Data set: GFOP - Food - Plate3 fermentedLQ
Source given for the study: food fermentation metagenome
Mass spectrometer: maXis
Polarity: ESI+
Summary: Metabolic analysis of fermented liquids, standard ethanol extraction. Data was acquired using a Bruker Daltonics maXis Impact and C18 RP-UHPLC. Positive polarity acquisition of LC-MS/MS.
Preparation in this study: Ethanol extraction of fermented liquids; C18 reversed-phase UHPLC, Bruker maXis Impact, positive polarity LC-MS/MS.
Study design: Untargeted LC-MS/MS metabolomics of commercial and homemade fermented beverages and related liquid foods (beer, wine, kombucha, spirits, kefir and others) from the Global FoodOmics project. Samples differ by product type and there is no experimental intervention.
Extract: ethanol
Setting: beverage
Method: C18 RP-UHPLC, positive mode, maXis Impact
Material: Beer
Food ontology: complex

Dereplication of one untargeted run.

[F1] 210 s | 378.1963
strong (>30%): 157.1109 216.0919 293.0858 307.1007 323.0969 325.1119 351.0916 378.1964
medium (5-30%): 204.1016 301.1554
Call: No confident match or formula.

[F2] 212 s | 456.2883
strong (>30%): 117.1048 228.1379
medium (5-30%): 72.0827 [C4H10N+] 86.0977 [C5H12N+] 116.0733 200.1417 [C9H18N3O2+] 211.1100 [C10H15N2O3+] 229.1540 276.1618 [C16H22NO3+] 291.1681 [C11H23N4O5+]
Call: C21H38N5O6+; most likely C21H37N5O6 as [M+H]+. No structure assigned.
Possible structures for C21H37N5O6 [M+H]+ (probability): CCC(C)C(NC(=O)C(CCC(N)=O)NC(=O)C(N)C(C)C)C(=O)N1CCCC1C(=O)O (in silico), p=0.08; CC(C)CC(NC(=O)C(CCC(N)=O)NC(=O)C(N)C(C)C)C(=O)N1CCCC1C(=O)O (in silico), p=0.05; something else, p=0.87

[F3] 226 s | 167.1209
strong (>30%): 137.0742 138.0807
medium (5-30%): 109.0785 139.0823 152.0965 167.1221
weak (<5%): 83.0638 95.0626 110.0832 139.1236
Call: No annotation.

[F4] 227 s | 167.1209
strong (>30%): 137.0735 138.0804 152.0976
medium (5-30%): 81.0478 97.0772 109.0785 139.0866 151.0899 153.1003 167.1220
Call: Not annotated.

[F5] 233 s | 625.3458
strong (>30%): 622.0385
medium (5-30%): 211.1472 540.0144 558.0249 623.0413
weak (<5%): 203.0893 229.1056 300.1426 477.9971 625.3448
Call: No annotation.

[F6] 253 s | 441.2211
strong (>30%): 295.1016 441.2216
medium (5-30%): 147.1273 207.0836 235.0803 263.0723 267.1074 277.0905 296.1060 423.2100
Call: Unknown.

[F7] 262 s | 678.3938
strong (>30%): 226.1239 [C15H16NO+] 311.2128 339.2096 [C21H27N2O2+] 450.2428
medium (5-30%): 213.1290 [C15H17O+] 311.0886 322.1821 367.2148 422.2504 535.3326
Call: C32H52N7O9+; most likely C32H51N7O9 as [M+H]+. No structure assigned. Class: Polypeptides.
Possible structures for C32H51N7O9 [M+H]+ (probability): CCC(C)C(NC(=O)C(CCC(N)=O)NC(=O)C1CCCN1C(=O)C(NC(=O)C1CCC(=O)N1)C(C)CC)C(=O)N1CCCC1C(=O)O (in silico), p=0.09; CCC(C)C(NC(=O)C(CCC(N)=O)NC(=O)C1CCCN1C(=O)C(CC(C)C)NC(=O)C1CCC(=O)N1)C(=O)N1CCCC1C(=O)O (in silico), p=0.04; something else, p=0.87

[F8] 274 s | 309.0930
strong (>30%): 263.0865 [C13H15N2O2S+ (CH2O2 lost)]
medium (5-30%): 205.0800 [C11H13N2S+] 206.0878 207.0938 235.0910 [C12H15N2OS+ (C2H2O3 lost)] 264.0897 281.0972 [C13H17N2O3S+ (CO lost)] 309.0933 [C14H17N2O4S+ (precursor)]
weak (<5%): 180.0842 234.0835
Call: Formula only (level 4): C14H16N2O4S, [M+H]+.

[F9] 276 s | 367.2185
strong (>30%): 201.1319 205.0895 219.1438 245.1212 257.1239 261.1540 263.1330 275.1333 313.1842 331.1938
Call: Formula only (level 4): C23H27FN2O, [M+H]+.

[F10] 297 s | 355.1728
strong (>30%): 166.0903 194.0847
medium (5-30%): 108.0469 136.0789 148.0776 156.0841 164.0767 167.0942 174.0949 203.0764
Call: Unassigned.

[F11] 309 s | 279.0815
strong (>30%): 205.0809 [C11H13N2S+ (C2H2O3 lost)] 233.0745 [C12H13N2OS+ (CH2O2 lost)]
medium (5-30%): 95.0869 [C7H11+] 206.0838 234.0791 251.0875 [C12H15N2O2S+ (CO lost)]
weak (<5%): 93.0692 202.1044 235.0887 252.0921
Call: Best formula C13H14N2O3S as [M+H]+; not identified further.

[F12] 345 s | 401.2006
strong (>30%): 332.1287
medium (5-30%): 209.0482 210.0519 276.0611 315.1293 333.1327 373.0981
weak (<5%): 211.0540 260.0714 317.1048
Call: Not annotated.

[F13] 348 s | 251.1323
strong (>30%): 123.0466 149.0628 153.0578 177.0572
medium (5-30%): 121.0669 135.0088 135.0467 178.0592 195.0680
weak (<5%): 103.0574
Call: No annotation.

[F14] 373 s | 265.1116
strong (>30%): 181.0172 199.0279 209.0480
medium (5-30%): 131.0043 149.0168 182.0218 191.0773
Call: Unassigned.

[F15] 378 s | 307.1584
strong (>30%): 139.0415 [C7H7O3+] 165.0202 [C8H5O4+] 181.0521 [C9H9O4+]
medium (5-30%): 113.0625 163.0410 [C9H7O3+] 166.0237 183.0310 [C8H7O5+] 221.0857 249.0791 [C13H13O5+ (C4H10 lost)] 251.0927 [C13H15O5+ (C4H8 lost)]
Call: C17H23O5+; most likely C17H22O5 as [M+H]+. No structure assigned.

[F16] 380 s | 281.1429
strong (>30%): 207.0680 [C11H11O4+ (C4H10O lost)] 225.0795 [C11H13O5+ (C4H8 lost)]
medium (5-30%): 81.0712 [C6H9+] 123.0863 151.0782 161.0650 165.0551 [C9H9O3+] 179.0724 [C10H11O3+] 189.0583 208.0704
Call: C15H21O5+; most likely C15H20O5 as [M+H]+. No structure assigned.

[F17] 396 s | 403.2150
strong (>30%): 260.0697
medium (5-30%): 261.0735 316.1337 329.1406 [C17H22NaO5+ (C4H10O lost)] 334.1440 385.2032 [C21H30NaO5+ (H2O lost)]
weak (<5%): 278.0782 317.1402 332.1276 367.1899
Call: C21H32NaO6+; most likely C21H32O6 as [M+Na]+. No structure assigned.

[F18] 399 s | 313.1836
strong (>30%): 173.1346 [C13H17+] 201.1304 [C14H17O+]
medium (5-30%): 131.0875 [C10H11+] 145.1020 [C11H13+] 149.0613 [C9H9O2+] 158.1110 159.0829 [C11H11O+] 253.1239 [C17H17O2+ (C3H8O lost)] 295.1754 313.1882
Call: Composition C20H25O3+; not identified further.

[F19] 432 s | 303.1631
strong (>30%): 247.0994 [C14H15O4+ (C4H8 lost)]
medium (5-30%): 218.0600 248.1054 303.1611 [C18H23O4+ (precursor)]
weak (<5%): 165.0196 205.0531 217.0516 219.0658 223.0948 249.1085
Call: C18H23O4+; most likely C18H22O4 as [M+H]+. No structure assigned.
Possible structures for C18H22O4 [M+H]+ (probability): CCC(C)c1cc(=O)c2c(O)cc(O)c(CC=C(C)C)c2o1, p=0.21; terbucromil, CC(C)(C)c1cc(C(C)(C)C)c2oc(C(=O)O)cc(=O)c2c1, p=0.04; something else, p=0.75

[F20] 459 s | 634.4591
strong (>30%): 89.0619 [C4H9O2+] 133.0886 247.2075 [C17H27O+] 291.2332 [C19H31O2+] 617.4329 [C33H61O10+ (NH3 lost)] 634.4506 [C33H64NO10+ (precursor)]
medium (5-30%): 165.0946 177.1122 [C8H17O4+] 292.2419 618.4348
Call: Composition C33H64NO10+; not identified further. Class: Phenol ethers.
